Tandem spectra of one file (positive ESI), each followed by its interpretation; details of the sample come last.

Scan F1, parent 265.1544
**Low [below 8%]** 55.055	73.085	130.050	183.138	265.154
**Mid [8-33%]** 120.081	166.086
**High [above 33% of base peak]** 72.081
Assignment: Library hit: Valylphenylalanine; C14H20N2O3; [M+H]+; CC(C)C(N)C(=O)NC(Cc1ccccc1)C(=O)O. No standard was run, so an isomer is possible. (Carboxylic acids and derivatives). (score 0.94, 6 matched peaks). Retention time: 2.1 min.
Fragment ions: m/z 265.154 C14H21N2O3+ precursor; m/z 166.086 C9H12NO2+ (loss of C5H9NO); m/z 120.081 C8H10N+ phenylalanine immonium; m/z 72.081 C4H10N+ valine immonium; m/z 55.055 C4H7+

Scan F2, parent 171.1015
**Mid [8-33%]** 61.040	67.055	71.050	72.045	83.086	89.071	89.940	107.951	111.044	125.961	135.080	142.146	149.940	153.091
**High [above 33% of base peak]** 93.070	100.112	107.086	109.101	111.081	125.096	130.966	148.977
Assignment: Likely formula C9H14O3 ([M+H]+, ion C9H15O3+). Confidence 0.93. Retention time: 2.0 min.
Fragment ions: m/z 153.091 C9H13O2+ (loss of H2O); m/z 135.080 C9H11O+ (loss of 2 H2O); m/z 125.096 C8H13O+ (loss of CH2O2); m/z 111.081 C7H11O+ (loss of C2H4O2); m/z 111.044 C6H7O2+ (loss of C3H8O); m/z 109.101 C8H13+ (loss of CH2O3); m/z 107.086 C8H11+ (loss of CH2O2 + H2O); m/z 93.070 C7H9+ (loss of C2H6O3); m/z 83.086 C6H11+ (loss of C3H4O3); m/z 71.050 C4H7O+; m/z 67.055 C5H7+

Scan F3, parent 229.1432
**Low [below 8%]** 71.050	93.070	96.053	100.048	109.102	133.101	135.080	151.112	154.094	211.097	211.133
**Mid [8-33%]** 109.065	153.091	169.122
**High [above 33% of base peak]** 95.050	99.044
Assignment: Likely formula C12H20O4 ([M+H]+, ion C12H21O4+). Confidence 0.94. Retention time: 2.1 min.
Fragment ions: m/z 169.122 C10H17O2+ (loss of C2H4O2); m/z 153.091 C9H13O2+ (loss of C3H8O2); m/z 151.112 C10H15O+ (loss of C2H6O3); m/z 135.080 C9H11O+ (loss of C3H10O3); m/z 109.065 C7H9O+; m/z 99.044 C5H7O2+; m/z 95.050 C6H7O+; m/z 71.050 C4H7O+

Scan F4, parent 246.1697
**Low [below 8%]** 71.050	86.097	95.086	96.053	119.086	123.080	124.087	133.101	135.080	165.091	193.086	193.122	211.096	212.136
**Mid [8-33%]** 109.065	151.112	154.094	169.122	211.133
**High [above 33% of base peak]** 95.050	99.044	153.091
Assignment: Likely formula C12H20O4 ([M+NH4]+, ion C12H24NO4+). Confidence 0.98. Retention time: 2.1 min.
Fragment ions: m/z 211.133 C12H19O3+ (loss of H2O + NH3); m/z 193.122 C12H17O2+ (loss of 2 H2O + NH3); m/z 169.122 C10H17O2+ (loss of C2H7NO2); m/z 153.091 C9H13O2+ (loss of C3H11NO2); m/z 151.112 C10H15O+ (loss of C2H9NO3); m/z 135.080 C9H11O+; m/z 109.065 C7H9O+; m/z 99.044 C5H7O2+; m/z 95.086 C7H11+; m/z 95.050 C6H7O+

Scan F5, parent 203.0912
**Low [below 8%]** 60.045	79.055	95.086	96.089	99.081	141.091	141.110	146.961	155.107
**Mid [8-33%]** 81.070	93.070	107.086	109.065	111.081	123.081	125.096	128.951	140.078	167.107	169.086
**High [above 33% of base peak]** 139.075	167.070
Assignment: Likely formula C9H14O5 ([M+H]+, ion C9H15O5+). Confidence 0.88. Retention time: 2.1 min.
Fragment ions: m/z 167.070 C9H11O3+ (loss of 2 H2O); m/z 141.091 C8H13O2+ (loss of CH2O3); m/z 139.075 C8H11O2+ (loss of CH2O2 + H2O); m/z 125.096 C8H13O+ (loss of CH2O4); m/z 123.081 C8H11O+ (loss of CH4O4); m/z 111.081 C7H11O+ (loss of C2H4O4); m/z 109.065 C7H9O+ (loss of C2H6O4); m/z 107.086 C8H11+ (loss of CH4O5); m/z 99.081 C6H11O+; m/z 95.086 C7H11+; m/z 93.070 C7H9+; m/z 81.070 C6H9+; m/z 79.055 C6H7+

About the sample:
Organism or sample type: Homo sapiens
Instrument: Q Exactive
Study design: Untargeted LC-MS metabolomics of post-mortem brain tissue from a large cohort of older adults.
Material: brain tissue
Data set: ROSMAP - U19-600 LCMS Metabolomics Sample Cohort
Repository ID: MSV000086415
